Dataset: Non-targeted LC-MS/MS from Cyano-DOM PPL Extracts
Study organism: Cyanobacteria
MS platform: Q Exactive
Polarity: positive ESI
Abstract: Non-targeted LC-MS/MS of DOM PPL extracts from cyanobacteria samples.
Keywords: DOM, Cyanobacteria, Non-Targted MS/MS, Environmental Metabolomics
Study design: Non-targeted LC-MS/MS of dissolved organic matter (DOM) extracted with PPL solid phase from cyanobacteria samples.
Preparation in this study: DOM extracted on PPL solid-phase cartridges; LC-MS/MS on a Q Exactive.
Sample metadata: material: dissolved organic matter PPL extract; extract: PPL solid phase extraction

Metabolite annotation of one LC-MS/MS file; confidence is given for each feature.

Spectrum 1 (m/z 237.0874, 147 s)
94.0655 0.284 = C6H8N+
136.0756 0.643 = C8H10NO+
146.0601 0.417 = C9H8NO+ (C2H5NO3 lost)
174.0549 0.531 = C10H8NO2+ (CH5NO2 lost)
192.0654 0.650 = C10H10NO3+ (CH3NO lost)
202.0498 0.248 = C11H8NO3+ (H2O + NH3 lost)
219.0780 0.363
219.1128 0.264
220.0608 0.296 = C11H10NO4+ (NH3 lost)
237.0879 1.000 = C11H13N2O4+ (precursor)
ID: C11H12N2O4, [M+H]+: Formylkynurenine or an isomer (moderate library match). NC(CC(=O)c1ccccc1NC=O)C(=O)O. (Organic oxygen compounds / Organooxygen compounds)

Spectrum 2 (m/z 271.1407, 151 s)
116.0708 0.020 = C5H10NO2+
207.0649 0.023 = C9H9N3O3+•
221.1037 0.026 = C10H13N4O2+ (CH6O2 lost)
222.1113 0.078 = C10H14N4O2+•
225.0739 0.012 = C9H11N3O4+•
239.1143 0.079 = C10H15N4O3+ (CH4O lost)
240.1219 0.103 = C10H16N4O3+•
253.0682 0.016
253.1305 0.102 = C11H17N4O3+ (H2O lost)
271.1403 1.000 = C11H19N4O4+ (precursor)
ID: Ion C11H19N4O4+, likely [M+H]+ of C11H18N4O4; structure open. Estimated probability 0.86.

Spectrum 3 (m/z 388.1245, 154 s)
289.0713 0.394 = C15H13O6+ (CH9NO4 lost)
307.0819 0.508 = C15H15O7+ (CH7NO3 lost)
317.0661 0.259 = C16H13O7+ (H9NO3 lost)
325.0931 0.278 = C15H17O8+ (CH5NO2 lost)
335.0397 0.205
335.0773 0.579 = C16H15O8+ (2 H2O + NH3 lost)
353.0498 0.357
353.0878 1.000 = C16H17O9+ (H2O + NH3 lost)
353.1244 0.218
371.0984 0.425 = C16H19O10+ (NH3 lost)
ID: Ion C16H22NO10+, likely [M+NH4]+ of C16H18O10; structure open. Estimated probability 0.96.
